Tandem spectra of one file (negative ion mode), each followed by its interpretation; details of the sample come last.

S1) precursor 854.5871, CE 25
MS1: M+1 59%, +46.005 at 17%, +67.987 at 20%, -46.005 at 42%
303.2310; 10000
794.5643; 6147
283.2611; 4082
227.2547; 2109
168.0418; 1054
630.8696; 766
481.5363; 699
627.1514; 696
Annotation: PC 18:0_20:4, C46H84NO8P, [M+HCOO]-; phosphatidylcholine by its class-specific fragments. RT 12.1 min.
Assigned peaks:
  m/z 168.0418 C4H11NO4P-
  m/z 283.2611 C18H35O2-
  m/z 303.2310 C20H31O2-
  m/z 794.5643 C45H81NO8P- (C2H4O2 lost)

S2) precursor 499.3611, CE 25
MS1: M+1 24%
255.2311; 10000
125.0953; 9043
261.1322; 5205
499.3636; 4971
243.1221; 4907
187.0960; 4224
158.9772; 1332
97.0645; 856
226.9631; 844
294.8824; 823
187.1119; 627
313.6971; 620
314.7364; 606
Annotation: Ion formula C28H51O7-; adduct and structure open. Class: Glycerolipids. RT 12.1 min.
Assigned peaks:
  m/z 97.0645 C6H9O-
  m/z 125.0953 C8H13O-
  m/z 187.0960 C9H15O4-
  m/z 187.1119 C13H15O-
  m/z 243.1221 C12H19O5-
  m/z 255.2311 C16H31O2-
  m/z 261.1322 C12H21O6-
  m/z 499.3636 C28H51O7- (precursor)

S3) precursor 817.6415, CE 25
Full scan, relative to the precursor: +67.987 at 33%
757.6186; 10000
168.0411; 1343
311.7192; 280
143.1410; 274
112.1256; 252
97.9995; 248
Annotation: Level 3: SM 39:1;O2 | C44H89N2O6P | [M+HCOO]-. Sum composition; the individual chains are not resolved. RT 12.1 min.
Assigned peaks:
  m/z 168.0411 C4H11NO4P-
  m/z 757.6186 C43H86N2O6P- (C2H4O2 lost)

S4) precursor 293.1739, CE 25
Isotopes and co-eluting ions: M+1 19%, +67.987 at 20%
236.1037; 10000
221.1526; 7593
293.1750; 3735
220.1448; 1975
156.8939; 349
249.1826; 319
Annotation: Ion formula C17H25O4-; adduct and structure open. RT 12.1 min.
Assigned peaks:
  m/z 220.1448 C14H20O2-•
  m/z 221.1526 C14H21O2- (C3H4O2 lost)
  m/z 236.1037 C13H16O4-•
  m/z 293.1750 C17H25O4- (precursor)

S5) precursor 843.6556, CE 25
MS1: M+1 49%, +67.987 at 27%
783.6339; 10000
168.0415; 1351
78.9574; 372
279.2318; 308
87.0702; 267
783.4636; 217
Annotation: [M+HCOO]- of SM 41:2;O2, C46H91N2O6P (rule-based lipid annotation). RT 12.1 min.
Assigned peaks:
  m/z 168.0415 C4H11NO4P-
  m/z 783.6339 C45H88N2O6P- (C2H4O2 lost)

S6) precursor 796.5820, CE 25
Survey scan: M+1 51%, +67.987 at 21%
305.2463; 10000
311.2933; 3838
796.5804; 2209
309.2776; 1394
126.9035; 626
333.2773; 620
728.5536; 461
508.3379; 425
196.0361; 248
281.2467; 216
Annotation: Level 3: PE 20:0_20:3 | C45H84NO8P | [M-H]-. RT 12.1 min.
Assigned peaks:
  m/z 305.2463 C20H33O2-
  m/z 309.2776 C20H37O2-
  m/z 311.2933 C20H39O2-
  m/z 333.2773 C22H37O2-
  m/z 508.3379 C25H51NO7P-
  m/z 728.5536 C41H79NO7P- (C4H4O lost)
  m/z 796.5804 C45H83NO8P- (precursor)

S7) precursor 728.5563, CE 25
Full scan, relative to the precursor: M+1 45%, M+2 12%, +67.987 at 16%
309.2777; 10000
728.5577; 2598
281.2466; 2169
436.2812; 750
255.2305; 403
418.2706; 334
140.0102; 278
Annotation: Lipid PE O-36:2 (C41H80NO7P, [M-H]-); chains and positions are not fixed. RT 12.2 min.
Assigned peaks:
  m/z 255.2305 C16H31O2-
  m/z 281.2466 C18H33O2-
  m/z 309.2777 C20H37O2-
  m/z 436.2812 C21H43NO6P-
  m/z 728.5577 C41H79NO7P- (precursor)

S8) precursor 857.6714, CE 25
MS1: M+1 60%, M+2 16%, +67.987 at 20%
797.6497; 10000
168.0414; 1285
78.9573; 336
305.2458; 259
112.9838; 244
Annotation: [M+HCOO]- of SM 42:2;O2, C47H93N2O6P (rule-based lipid annotation). RT 12.2 min.
Assigned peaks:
  m/z 168.0414 C4H11NO4P-
  m/z 797.6497 C46H90N2O6P- (C2H4O2 lost)

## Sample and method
Instrument: Thermo Q Exactive Plus Orbitrap
Method: negative mode, reversed phase C18
Run type: pooled QC
Sample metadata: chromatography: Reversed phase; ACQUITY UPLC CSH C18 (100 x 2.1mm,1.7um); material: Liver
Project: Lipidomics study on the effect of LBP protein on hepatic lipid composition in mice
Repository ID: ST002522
